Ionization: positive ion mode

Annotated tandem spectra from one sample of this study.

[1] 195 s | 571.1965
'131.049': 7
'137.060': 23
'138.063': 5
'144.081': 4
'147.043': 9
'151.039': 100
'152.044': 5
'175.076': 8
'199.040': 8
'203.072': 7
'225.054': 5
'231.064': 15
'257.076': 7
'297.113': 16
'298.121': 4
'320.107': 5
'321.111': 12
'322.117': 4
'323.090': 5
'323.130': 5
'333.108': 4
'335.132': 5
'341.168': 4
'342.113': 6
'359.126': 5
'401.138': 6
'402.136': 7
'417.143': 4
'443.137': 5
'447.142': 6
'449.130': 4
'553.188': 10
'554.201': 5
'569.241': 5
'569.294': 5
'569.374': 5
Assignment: Level 4: C24H24F2N10O5 | [M+H]+.
Assigned peaks: 131.049 = C9H7O+; 443.137 = C22H16FN8O2+; 553.188 = C24H23F2N10O4+ loss of H2O

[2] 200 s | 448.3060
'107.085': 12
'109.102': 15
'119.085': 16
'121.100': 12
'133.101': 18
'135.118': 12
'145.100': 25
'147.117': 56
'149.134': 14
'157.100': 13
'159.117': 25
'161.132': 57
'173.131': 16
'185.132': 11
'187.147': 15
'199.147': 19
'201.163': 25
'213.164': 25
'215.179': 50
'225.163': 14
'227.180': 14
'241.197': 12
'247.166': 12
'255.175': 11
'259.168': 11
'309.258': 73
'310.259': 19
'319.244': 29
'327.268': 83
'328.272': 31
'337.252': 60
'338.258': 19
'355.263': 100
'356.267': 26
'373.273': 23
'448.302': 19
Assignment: Ion formula C26H42NO5+; adduct and structure open. Class: Steroids and steroid derivatives. Estimated probability 1.00.
Assigned peaks: 107.085 = C8H11+; 109.102 = C8H13+; 119.085 = C9H11+; 133.101 = C10H13+; 135.118 = C10H15+; 147.117 = C11H15+; 149.134 = C11H17+; 159.117 = C12H15+; 161.132 = C12H17+; 185.132 = C14H17+; 201.163 = C15H21+; 213.164 = C16H21+; 215.179 = C16H23+; 227.180 = C17H23+; 255.175 = C18H23O+; 309.258 = C23H33+; 327.268 = C23H35O+; 337.252 = C24H33O+; 355.263 = C24H35O2+ loss of C2H7NO3; 373.273 = C24H37O3+ loss of C2H5NO2; 448.302 = C26H42NO5+ precursor

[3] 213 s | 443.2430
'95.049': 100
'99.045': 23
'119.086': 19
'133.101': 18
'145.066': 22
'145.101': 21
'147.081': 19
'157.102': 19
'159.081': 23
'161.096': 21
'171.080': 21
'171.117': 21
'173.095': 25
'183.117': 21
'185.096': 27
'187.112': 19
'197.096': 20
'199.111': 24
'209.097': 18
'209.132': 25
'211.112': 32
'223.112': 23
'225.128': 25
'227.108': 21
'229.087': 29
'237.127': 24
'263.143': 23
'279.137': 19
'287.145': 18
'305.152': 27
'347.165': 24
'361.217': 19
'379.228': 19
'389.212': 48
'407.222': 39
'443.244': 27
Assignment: Ion formula C26H35O6+; adduct and structure open. Estimated probability 1.00.
Assigned peaks: 95.049 = C6H7O+; 99.045 = C5H7O2+; 119.086 = C9H11+; 133.101 = C10H13+; 145.101 = C11H13+; 147.081 = C10H11O+; 157.102 = C12H13+; 159.081 = C11H11O+; 161.096 = C11H13O+; 171.080 = C12H11O+; 171.117 = C13H15+; 183.117 = C14H15+; 185.096 = C13H13O+; 187.112 = C13H15O+; 197.096 = C14H13O+; 199.111 = C14H15O+; 209.097 = C15H13O+; 209.132 = C16H17+; 211.112 = C15H15O+; 223.112 = C16H15O+; 225.128 = C16H17O+; 227.108 = C15H15O2+; 229.087 = C14H13O3+; 237.127 = C17H17O+; 263.143 = C19H19O+; 347.165 = C23H23O3+ loss of C3H12O3; 361.217 = C25H29O2+ loss of CH6O4; 379.228 = C25H31O3+ loss of CH2O2 + H2O; 389.212 = C26H29O3+ loss of 3 H2O; 407.222 = C26H31O4+ loss of 2 H2O; 443.244 = C26H35O6+ precursor

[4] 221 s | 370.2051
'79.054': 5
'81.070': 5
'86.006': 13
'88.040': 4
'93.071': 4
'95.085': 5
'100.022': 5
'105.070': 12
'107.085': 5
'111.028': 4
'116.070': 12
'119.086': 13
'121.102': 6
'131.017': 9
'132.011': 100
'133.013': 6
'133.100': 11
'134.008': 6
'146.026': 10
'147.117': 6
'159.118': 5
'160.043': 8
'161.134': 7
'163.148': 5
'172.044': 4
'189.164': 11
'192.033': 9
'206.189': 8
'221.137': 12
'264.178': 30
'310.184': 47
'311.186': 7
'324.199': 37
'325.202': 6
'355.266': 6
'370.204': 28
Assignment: Likely formula C19H31NO4S ([M+H]+, ion C19H32NO4S+). Class: Carboxylic acids and derivatives. Estimated probability 0.86.
Assigned peaks: 79.054 = C6H7+; 81.070 = C6H9+; 86.006 = C3H4NS+; 88.040 = C3H6NO2+; 93.071 = C7H9+; 95.085 = C7H11+; 100.022 = C4H6NS+; 105.070 = C8H9+; 107.085 = C8H11+; 116.070 = C5H10NO2+; 119.086 = C9H11+; 121.102 = C9H13+; 131.017 = C5H7O2S+; 132.011 = C4H6NO2S+; 146.026 = C5H8NO2S+; 147.117 = C11H15+; 159.118 = C12H15+; 160.043 = C6H10NO2S+; 161.134 = C12H17+; 163.148 = C12H19+; 189.164 = C14H21+; 192.033 = C6H10NO4S+; 264.178 = C16H26NS+; 310.184 = C17H28NO2S+ loss of C2H4O2; 324.199 = C18H30NO2S+ loss of CH2O2; 370.204 = C19H32NO4S+ precursor

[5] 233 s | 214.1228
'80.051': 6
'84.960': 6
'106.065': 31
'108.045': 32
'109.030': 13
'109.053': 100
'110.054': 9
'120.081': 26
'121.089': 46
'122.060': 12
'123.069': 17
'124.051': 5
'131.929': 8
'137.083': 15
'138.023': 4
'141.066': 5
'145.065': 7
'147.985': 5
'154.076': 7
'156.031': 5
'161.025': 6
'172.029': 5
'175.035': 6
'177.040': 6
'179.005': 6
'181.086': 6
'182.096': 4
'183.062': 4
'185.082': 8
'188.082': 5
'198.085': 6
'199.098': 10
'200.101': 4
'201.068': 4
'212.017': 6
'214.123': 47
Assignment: Likely formula C14H15NO ([M+H]+, ion C14H16NO+). Class: Benzene and substituted derivatives. Estimated probability 0.98.
Possible structures for C14H15NO [M+H]+ (probability): 4-(2,4-dimethylanilino)phenol, Cc1ccc(Nc2ccc(O)cc2)c(C)c1 (5%); 4-(2,5-dimethylanilino)phenol, Cc1ccc(C)c(Nc2ccc(O)cc2)c1 (5%); 4-(3,4-dimethylanilino)phenol, Cc1ccc(Nc2ccc(O)cc2)cc1C (4%); 4-(3,5-dimethylanilino)phenol, Cc1cc(C)cc(Nc2ccc(O)cc2)c1 (4%); not listed (82%)
Assigned peaks: 106.065 = C7H8N+; 108.045 = C6H6NO+; 109.053 = C6H7NO+•; 120.081 = C8H10N+ loss of C6H6O; 121.089 = C8H11N+•; 122.060 = C7H8NO+ loss of C7H8; 137.083 = C8H11NO+•; 145.065 = C10H9O+ loss of C4H7N; 182.096 = C13H12N+ loss of CH4O; 214.123 = C14H16NO+ precursor

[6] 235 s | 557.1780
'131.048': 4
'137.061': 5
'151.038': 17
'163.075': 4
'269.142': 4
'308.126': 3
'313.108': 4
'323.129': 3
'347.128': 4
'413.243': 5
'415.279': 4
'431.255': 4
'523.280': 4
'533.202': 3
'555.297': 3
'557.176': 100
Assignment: Unknown.

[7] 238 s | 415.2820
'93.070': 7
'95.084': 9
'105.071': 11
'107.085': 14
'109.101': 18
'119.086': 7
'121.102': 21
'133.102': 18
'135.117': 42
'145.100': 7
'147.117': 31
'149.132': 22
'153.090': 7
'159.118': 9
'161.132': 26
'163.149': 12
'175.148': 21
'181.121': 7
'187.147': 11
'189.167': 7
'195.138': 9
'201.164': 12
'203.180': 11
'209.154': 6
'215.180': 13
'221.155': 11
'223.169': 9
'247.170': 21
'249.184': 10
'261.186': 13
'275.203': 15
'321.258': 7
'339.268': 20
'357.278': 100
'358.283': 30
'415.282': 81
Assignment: Ion formula C24H40NaO4+; adduct and structure open. Class: Steroids and steroid derivatives. May be an in-source fragment. Estimated probability 1.00.
Assigned peaks: 93.070 = C7H9+; 105.071 = C8H9+; 107.085 = C8H11+; 109.101 = C8H13+; 119.086 = C9H11+; 121.102 = C9H13+; 133.102 = C10H13+; 135.117 = C10H15+; 147.117 = C11H15+; 149.132 = C11H17+; 153.090 = C7H14NaO2+; 175.148 = C13H19+; 181.121 = C9H18NaO2+; 195.138 = C12H19O2+; 201.164 = C15H21+; 203.180 = C15H23+; 209.154 = C13H21O2+; 215.180 = C16H23+; 221.155 = C14H21O2+; 223.169 = C14H23O2+; 247.170 = C16H23O2+; 249.184 = C16H25O2+; 321.258 = C24H33+ loss of H7NaO4; 339.268 = C24H35O+ loss of H5NaO3; 357.278 = C22H38NaO2+ loss of C2H2O2; 415.282 = C24H40NaO4+ precursor

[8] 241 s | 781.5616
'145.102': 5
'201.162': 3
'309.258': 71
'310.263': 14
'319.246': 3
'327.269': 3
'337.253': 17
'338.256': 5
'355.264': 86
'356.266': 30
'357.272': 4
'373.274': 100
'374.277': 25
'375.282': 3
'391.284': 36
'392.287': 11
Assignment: Ion formula C48H77O8+; adduct and structure open. Class: Steroids and steroid derivatives. Estimated probability 1.00.
Assigned peaks: 145.102 = C11H13+; 309.258 = C23H33+; 337.253 = C24H33O+; 355.264 = C24H35O2+; 373.274 = C24H37O3+; 391.284 = C24H39O4+
